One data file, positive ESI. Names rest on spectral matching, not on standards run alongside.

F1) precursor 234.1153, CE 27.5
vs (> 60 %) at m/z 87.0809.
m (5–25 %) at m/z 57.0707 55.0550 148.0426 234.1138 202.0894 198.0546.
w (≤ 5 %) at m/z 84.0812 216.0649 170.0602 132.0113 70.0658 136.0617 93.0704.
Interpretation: Composition C10H20NO3S+; not identified further. Likely class: Carboxylic acids and derivatives. Confidence 0.96.
Fragment ions: 55.0550 C4H7+ loss of C6H13NO3S; 57.0707 C4H9+ loss of C6H11NO3S; 87.0809 C5H11O+ loss of C5H9NO2S; 148.0426 C5H10NO2S+ loss of C5H10O; 202.0894 C9H16NO2S+ loss of CH4O; 234.1138 C10H20NO3S+ precursor

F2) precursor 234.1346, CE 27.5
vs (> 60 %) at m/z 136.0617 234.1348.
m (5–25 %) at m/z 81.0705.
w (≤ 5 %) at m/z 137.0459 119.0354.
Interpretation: Composition C11H16N5O+; not identified further. Likely class: Imidazopyrimidines. Confidence 0.99.
Fragment ions: 81.0705 C6H9+ loss of C5H7N5O; 136.0617 C5H6N5+ loss of C6H10O; 234.1348 C11H16N5O+ precursor

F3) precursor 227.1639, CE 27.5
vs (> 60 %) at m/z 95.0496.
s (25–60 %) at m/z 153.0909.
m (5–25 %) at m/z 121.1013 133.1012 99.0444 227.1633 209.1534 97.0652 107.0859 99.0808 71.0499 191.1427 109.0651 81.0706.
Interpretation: Likely formula C13H22O3 ([M+H]+, ion C13H23O3+). Confidence 0.93.
Fragment ions: 71.0499 C4H7O+ loss of C9H16O2; 81.0706 C6H9+ loss of C7H14O3; 95.0496 C6H7O+ loss of C7H16O2; 97.0652 C6H9O+ loss of C7H14O2; 99.0444 C5H7O2+ loss of C8H16O; 99.0808 C6H11O+ loss of C7H12O2; 107.0859 C8H11+ loss of C5H12O3; 109.0651 C7H9O+ loss of C6H14O2; 121.1013 C9H13+ loss of C4H10O3; 133.1012 C10H13+ loss of C3H10O3; 153.0909 C9H13O2+ loss of C4H10O; 191.1427 C13H19O+ loss of 2 H2O; 209.1534 C13H21O2+ loss of H2O; 227.1633 C13H23O3+ precursor

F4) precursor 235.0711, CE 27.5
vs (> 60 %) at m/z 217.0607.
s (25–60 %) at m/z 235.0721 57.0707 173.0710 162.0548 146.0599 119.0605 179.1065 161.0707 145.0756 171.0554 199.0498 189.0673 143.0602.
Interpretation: Composition C11H11N2O4+; not identified further. Confidence 0.96.
Fragment ions: 119.0605 C7H7N2+ loss of C4H4O4; 143.0602 C9H7N2+ loss of C2H4O4; 145.0756 C9H9N2+ loss of C2H2O4; 146.0599 C9H8NO+ loss of C2H3NO3; 161.0707 C9H9N2O+ loss of C2H2O3; 162.0548 C9H8NO2+ loss of C2H3NO2; 171.0554 C10H7N2O+ loss of CH2O2 + H2O; 173.0710 C10H9N2O+ loss of CH2O3; 199.0498 C11H7N2O2+ loss of 2 H2O; 217.0607 C11H9N2O3+ loss of H2O; 235.0721 C11H11N2O4+ precursor

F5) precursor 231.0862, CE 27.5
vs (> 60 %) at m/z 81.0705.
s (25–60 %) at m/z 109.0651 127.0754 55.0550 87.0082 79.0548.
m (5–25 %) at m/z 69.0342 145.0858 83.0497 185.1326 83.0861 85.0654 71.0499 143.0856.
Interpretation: Composition C10H15O6+; not identified further. Confidence 0.99.
Fragment ions: 55.0550 C4H7+ loss of C6H8O6; 69.0342 C4H5O+ loss of C6H10O5; 71.0499 C4H7O+ loss of C6H8O5; 79.0548 C6H7+ loss of C4H8O6; 81.0705 C6H9+ loss of C4H6O6; 83.0497 C5H7O+ loss of C5H8O5; 83.0861 C6H11+ loss of C4H4O6; 85.0654 C5H9O+ loss of C5H6O5; 87.0082 C3H3O3+ loss of C7H12O3; 109.0651 C7H9O+ loss of C3H6O5; 127.0754 C7H11O2+ loss of C3H4O4; 145.0858 C7H13O3+ loss of C3H2O3

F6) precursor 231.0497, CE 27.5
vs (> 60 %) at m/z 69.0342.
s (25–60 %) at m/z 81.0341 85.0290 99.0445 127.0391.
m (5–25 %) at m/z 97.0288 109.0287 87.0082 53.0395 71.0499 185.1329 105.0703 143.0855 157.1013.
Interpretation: Composition C9H11O7+; not identified further. Confidence 0.99.
Candidates, with the chance of each: O=C(O)CC(=O)OCC1OC(O)C(O)C(O)C1O as [M+H-2H2O]+ (0.44); O=C1CC(=O)OC2C(O)C(O)OC(CO1)C2O as [M+H-H2O]+ (0.05); none of these (0.51)
Fragment ions: 53.0395 C4H5+ loss of C5H6O7; 69.0342 C4H5O+ loss of C5H6O6; 71.0499 C4H7O+ loss of C5H4O6; 81.0341 C5H5O+ loss of C4H6O6; 85.0290 C4H5O2+ loss of C5H6O5; 87.0082 C3H3O3+ loss of C6H8O4; 97.0288 C5H5O2+ loss of C4H6O5; 99.0445 C5H7O2+ loss of C4H4O5; 109.0287 C6H5O2+ loss of C3H6O5; 127.0391 C6H7O3+ loss of C3H4O4

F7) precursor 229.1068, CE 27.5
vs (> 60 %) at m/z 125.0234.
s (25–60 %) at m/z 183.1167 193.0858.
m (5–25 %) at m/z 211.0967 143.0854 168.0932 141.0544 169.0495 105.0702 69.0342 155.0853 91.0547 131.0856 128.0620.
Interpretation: Likely formula C11H16O5 ([M+H]+, ion C11H17O5+). Likely class: Pyrans. Confidence 1.00.
Fragment ions: 69.0342 C4H5O+ loss of C7H12O4; 91.0547 C7H7+ loss of C4H10O5; 105.0702 C8H9+ loss of C3H8O5; 125.0234 C6H5O3+ loss of C5H12O2; 131.0856 C10H11+ loss of CH6O5; 141.0544 C7H9O3+ loss of C4H8O2; 169.0495 C8H9O4+ loss of C3H8O; 193.0858 C11H13O3+ loss of 2 H2O; 211.0967 C11H15O4+ loss of H2O

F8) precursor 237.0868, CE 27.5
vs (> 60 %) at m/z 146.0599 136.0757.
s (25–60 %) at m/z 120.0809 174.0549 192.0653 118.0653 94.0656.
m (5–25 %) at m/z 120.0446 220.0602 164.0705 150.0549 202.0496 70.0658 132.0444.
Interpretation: Formylkynurenine, C11H12N2O4, [M+H]+, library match (level 2). SMILES N(C=O)c1ccccc1C(=O)CC(N)C(=O)O. Class: Organic oxygen compounds > Organooxygen compounds.
Fragment ions: 70.0658 C4H8N+ loss of C7H5NO4; 94.0656 C6H8N+ loss of C5H5NO4; 118.0653 C8H8N+ loss of C3H5NO4; 120.0446 C7H6NO+ loss of C4H7NO3; 132.0444 C8H6NO+ loss of C3H7NO3; 136.0757 C8H10NO+ loss of C3H3NO3; 146.0599 C9H8NO+ loss of C2H5NO3; 150.0549 C8H8NO2+ loss of C3H5NO2; 164.0705 C9H10NO2+ loss of C2H3NO2; 174.0549 C10H8NO2+ loss of CH5NO2; 192.0653 C10H10NO3+ loss of CH3NO; 202.0496 C11H8NO3+ loss of H2O + NH3; 220.0602 C11H10NO4+ loss of NH3

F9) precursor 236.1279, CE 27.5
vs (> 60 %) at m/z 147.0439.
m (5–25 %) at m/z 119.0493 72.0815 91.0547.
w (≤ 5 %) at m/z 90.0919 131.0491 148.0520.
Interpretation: Composition C13H18NO3+; not identified further. Likely class: Cinnamic acids and derivatives. Confidence 1.00.
Fragment ions: 72.0815 C4H10N+ loss of C9H8O3; 91.0547 C7H7+ loss of C6H11NO3; 119.0493 C8H7O+ loss of C5H11NO2; 147.0439 C9H7O2+ loss of C4H11NO

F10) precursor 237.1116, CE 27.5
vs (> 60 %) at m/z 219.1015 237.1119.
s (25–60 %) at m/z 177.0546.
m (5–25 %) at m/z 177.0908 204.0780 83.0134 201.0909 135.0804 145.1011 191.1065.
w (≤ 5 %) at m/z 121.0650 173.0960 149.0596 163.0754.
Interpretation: Likely formula C13H16O4 ([M+H]+, ion C13H17O4+). Confidence 0.97.
Fragment ions: 83.0134 C4H3O2+ loss of C9H14O2; 121.0650 C8H9O+ loss of C5H8O3; 135.0804 C9H11O+ loss of C4H6O3; 145.1011 C11H13+ loss of C2H4O4; 149.0596 C9H9O2+ loss of C4H8O2; 173.0960 C12H13O+ loss of CH2O2 + H2O; 177.0546 C10H9O3+ loss of C3H8O; 177.0908 C11H13O2+ loss of C2H4O2; 191.1065 C12H15O2+ loss of CH2O2; 201.0909 C13H13O2+ loss of 2 H2O; 204.0780 C12H12O3+•; 219.1015 C13H15O3+ loss of H2O; 237.1119 C13H17O4+ precursor

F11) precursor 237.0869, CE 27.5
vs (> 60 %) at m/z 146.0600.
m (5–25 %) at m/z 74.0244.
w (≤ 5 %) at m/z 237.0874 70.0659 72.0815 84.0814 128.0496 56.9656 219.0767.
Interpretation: Composition C11H13N2O4+; not identified further. Confidence 0.99.
Candidates for C11H12N2O4 [M+H]+, with the chance of each: 3-(3-hydroxy-2-oxo-2,3-dihydro-1H-indol-3-yl)-alanine, NC(CC1(O)C(=O)Nc2ccccc21)C(=O)O (0.34); O=C(O)C(Cc1c[nH]c2ccc(O)cc12)NO (0.06); Formylkynurenine, NC(CC(=O)c1ccccc1NC=O)C(=O)O (0.04); none of these (0.56)
Fragment ions: 70.0659 C4H8N+ loss of C7H5NO4; 74.0244 C2H4NO2+ loss of C9H9NO2; 146.0600 C9H8NO+ loss of C2H5NO3; 237.0874 C11H13N2O4+ precursor

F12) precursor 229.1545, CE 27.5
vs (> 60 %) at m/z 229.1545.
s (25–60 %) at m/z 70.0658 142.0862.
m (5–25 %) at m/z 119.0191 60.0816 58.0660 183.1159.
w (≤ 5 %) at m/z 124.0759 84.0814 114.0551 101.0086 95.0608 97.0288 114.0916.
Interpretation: Composition C11H21N2O3+; not identified further. Likely class: Carboxylic acids and derivatives. Confidence 1.00.
Candidates for C11H20N2O3 [M]+, with the chance of each: Tmap, CC(C(=O)N1CCCC1C(=O)[O-])[N+](C)(C)C (0.30); none of these (0.70)
Fragment ions: 58.0660 C3H8N+ loss of C8H13NO3; 60.0816 C3H10N+ loss of C8H11NO3; 70.0658 C4H8N+ loss of C7H13NO3; 84.0814 C5H10N+ loss of C6H11NO3; 95.0608 C5H7N2+ loss of C6H14O3; 97.0288 C5H5O2+ loss of C6H16N2O; 114.0551 C5H8NO2+ loss of C6H13NO; 114.0916 C6H12NO+ loss of C5H9NO2; 124.0759 C7H10NO+ loss of C4H11NO2; 142.0862 C7H12NO2+ loss of C4H9NO; 229.1545 C11H21N2O3+ precursor

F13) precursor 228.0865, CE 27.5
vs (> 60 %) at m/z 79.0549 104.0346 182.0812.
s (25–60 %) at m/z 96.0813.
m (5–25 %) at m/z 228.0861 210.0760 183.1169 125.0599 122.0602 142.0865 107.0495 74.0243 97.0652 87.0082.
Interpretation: Likely formula C10H13NO5 ([M+H]+, ion C10H14NO5+). Confidence 0.91.
Fragment ions: 74.0243 C2H4NO2+ loss of C8H10O3; 79.0549 C6H7+ loss of C4H7NO5; 87.0082 C3H3O3+ loss of C7H11NO2; 96.0813 C6H10N+ loss of C4H4O5; 97.0652 C6H9O+ loss of C4H5NO4; 104.0346 C3H6NO3+ loss of C7H8O2; 107.0495 C7H7O+ loss of C3H7NO4; 122.0602 C7H8NO+ loss of C3H6O4; 125.0599 C7H9O2+ loss of C3H5NO3; 142.0865 C7H12NO2+ loss of C3H2O3; 182.0812 C9H12NO3+ loss of CH2O2; 210.0760 C10H12NO4+ loss of H2O; 228.0861 C10H14NO5+ precursor

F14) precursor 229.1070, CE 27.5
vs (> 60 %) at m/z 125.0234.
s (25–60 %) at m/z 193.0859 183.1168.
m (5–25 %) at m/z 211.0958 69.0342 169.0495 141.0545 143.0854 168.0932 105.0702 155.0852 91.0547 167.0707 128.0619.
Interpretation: Likely formula C11H16O5 ([M+H]+, ion C11H17O5+). Likely class: Pyrans. Confidence 1.00.
Fragment ions: 69.0342 C4H5O+ loss of C7H12O4; 91.0547 C7H7+ loss of C4H10O5; 105.0702 C8H9+ loss of C3H8O5; 125.0234 C6H5O3+ loss of C5H12O2; 141.0545 C7H9O3+ loss of C4H8O2; 167.0707 C9H11O3+ loss of C2H6O2; 169.0495 C8H9O4+ loss of C3H8O; 193.0859 C11H13O3+ loss of 2 H2O

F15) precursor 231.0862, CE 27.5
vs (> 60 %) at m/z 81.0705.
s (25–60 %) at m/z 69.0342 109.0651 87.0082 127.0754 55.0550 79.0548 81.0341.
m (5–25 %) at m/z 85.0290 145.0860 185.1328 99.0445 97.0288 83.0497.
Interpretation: Composition C10H15O6+; not identified further. Confidence 0.99.
Fragment ions: 55.0550 C4H7+ loss of C6H8O6; 69.0342 C4H5O+ loss of C6H10O5; 79.0548 C6H7+ loss of C4H8O6; 81.0341 C5H5O+ loss of C5H10O5; 81.0705 C6H9+ loss of C4H6O6; 83.0497 C5H7O+ loss of C5H8O5; 85.0290 C4H5O2+ loss of C6H10O4; 87.0082 C3H3O3+ loss of C7H12O3; 97.0288 C5H5O2+ loss of C5H10O4; 99.0445 C5H7O2+ loss of C5H8O4; 109.0651 C7H9O+ loss of C3H6O5; 127.0754 C7H11O2+ loss of C3H4O4; 145.0860 C7H13O3+ loss of C3H2O3

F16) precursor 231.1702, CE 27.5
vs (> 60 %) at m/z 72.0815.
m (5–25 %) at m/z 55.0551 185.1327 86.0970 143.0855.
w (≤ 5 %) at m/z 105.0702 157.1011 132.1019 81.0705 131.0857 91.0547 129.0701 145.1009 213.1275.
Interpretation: Likely formula C11H22N2O3 ([M+H]+, ion C11H23N2O3+). Likely class: Carboxylic acids and derivatives. Confidence 0.96.
Candidates for C11H22N2O3 [M+H]+, with the chance of each: Valylleucine, CC(C)CC(NC(=O)C(N)C(C)C)C(=O)O (0.08); ValylIsoleucine, CCC(C)C(NC(=O)C(N)C(C)C)C(=O)O (0.05); none of these (0.87)
Fragment ions: 55.0551 C4H7+ loss of C7H16N2O3; 72.0815 C4H10N+ loss of C7H13NO3; 86.0970 C5H12N+ loss of C6H11NO3

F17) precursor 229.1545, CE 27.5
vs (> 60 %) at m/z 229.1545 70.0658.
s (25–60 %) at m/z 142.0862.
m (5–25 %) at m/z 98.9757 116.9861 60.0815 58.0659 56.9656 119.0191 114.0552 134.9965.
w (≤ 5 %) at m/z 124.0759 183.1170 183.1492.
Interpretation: Composition C11H21N2O3+; not identified further. Likely class: Carboxylic acids and derivatives. Confidence 1.00.
Candidates for C11H20N2O3 [M]+, with the chance of each: Tmap, CC(C(=O)N1CCCC1C(=O)[O-])[N+](C)(C)C (0.30); none of these (0.70)
Fragment ions: 58.0659 C3H8N+ loss of C8H13NO3; 60.0815 C3H10N+ loss of C8H11NO3; 70.0658 C4H8N+ loss of C7H13NO3; 114.0552 C5H8NO2+ loss of C6H13NO; 124.0759 C7H10NO+ loss of C4H11NO2; 142.0862 C7H12NO2+ loss of C4H9NO; 183.1492 C10H19N2O+ loss of CH2O2; 229.1545 C11H21N2O3+ precursor

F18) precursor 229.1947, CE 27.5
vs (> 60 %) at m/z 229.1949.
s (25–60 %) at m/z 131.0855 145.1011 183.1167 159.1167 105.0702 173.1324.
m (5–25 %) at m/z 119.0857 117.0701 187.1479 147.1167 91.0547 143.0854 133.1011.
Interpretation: Composition C17H25+; not identified further. Confidence 1.00.
Fragment ions: 91.0547 C7H7+ loss of C10H18; 105.0702 C8H9+ loss of C9H16; 117.0701 C9H9+ loss of C8H16; 119.0857 C9H11+ loss of C8H14; 131.0855 C10H11+ loss of C7H14; 133.1011 C10H13+ loss of C7H12; 143.0854 C11H11+ loss of C6H14; 145.1011 C11H13+ loss of C6H12; 147.1167 C11H15+ loss of C6H10; 159.1167 C12H15+ loss of C5H10; 173.1324 C13H17+ loss of C4H8; 187.1479 C14H19+ loss of C3H6; 229.1949 C17H25+ precursor

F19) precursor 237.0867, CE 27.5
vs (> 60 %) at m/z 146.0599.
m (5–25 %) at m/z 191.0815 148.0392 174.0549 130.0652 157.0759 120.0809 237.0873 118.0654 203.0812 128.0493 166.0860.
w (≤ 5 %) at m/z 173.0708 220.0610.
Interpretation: Likely formula C11H12N2O4 ([M+H]+, ion C11H13N2O4+). Confidence 0.94.
Candidates for C11H12N2O4 [M+H]+, with the chance of each: O=C(O)C1CC2(OO)c3ccccc3NC2N1 (0.22); NC(CC12OOC1Nc1ccccc12)C(=O)O (0.11); Formylkynurenine, NC(CC(=O)c1ccccc1NC=O)C(=O)O (0.08); O=C(O)C1CC2c3ccccc3N(O)C2(O)N1 (0.07); 2-amino-3-[(3S)-3-hydroperoxyindol-3-yl]propanoic acid, NC(CC1(OO)C=Nc2ccccc21)C(=O)O (0.06); none of these (0.46)
Fragment ions: 118.0654 C8H8N+ loss of C3H5NO4; 120.0809 C8H10N+ loss of C3H3NO4; 128.0493 C9H6N+ loss of C2H7NO4; 130.0652 C9H8N+ loss of C2H5NO4; 146.0599 C9H8NO+ loss of C2H5NO3; 148.0392 C8H6NO2+ loss of C3H7NO2; 157.0759 C10H9N2+ loss of CH4O4; 166.0860 C9H12NO2+ loss of C2HNO2; 173.0708 C10H9N2O+ loss of CH2O2 + H2O; 174.0549 C10H8NO2+ loss of CH5NO2; 191.0815 C10H11N2O2+ loss of CH2O2; 220.0610 C11H10NO4+ loss of NH3; 237.0873 C11H13N2O4+ precursor

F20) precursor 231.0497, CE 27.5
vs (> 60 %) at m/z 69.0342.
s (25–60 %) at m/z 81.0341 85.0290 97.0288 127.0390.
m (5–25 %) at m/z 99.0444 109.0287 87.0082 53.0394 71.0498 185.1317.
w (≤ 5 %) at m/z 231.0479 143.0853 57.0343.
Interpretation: Composition C9H11O7+; not identified further. Confidence 0.99.
Candidates, with the chance of each: O=C(O)CC(=O)OCC1OC(O)C(O)C(O)C1O as [M+H-2H2O]+ (0.44); O=C1CC(=O)OC2C(O)C(O)OC(CO1)C2O as [M+H-H2O]+ (0.05); none of these (0.51)
Fragment ions: 53.0394 C4H5+ loss of C5H6O7; 69.0342 C4H5O+ loss of C5H6O6; 71.0498 C4H7O+ loss of C5H4O6; 81.0341 C5H5O+ loss of C4H6O6; 85.0290 C4H5O2+ loss of C5H6O5; 87.0082 C3H3O3+ loss of C6H8O4; 97.0288 C5H5O2+ loss of C4H6O5; 99.0444 C5H7O2+ loss of C4H4O5; 109.0287 C6H5O2+ loss of C3H6O5; 127.0390 C6H7O3+ loss of C3H4O4; 231.0479 C9H11O7+ precursor

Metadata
Organism listed for the study: Passiflora edulis
Instrument: Q Exactive
Study: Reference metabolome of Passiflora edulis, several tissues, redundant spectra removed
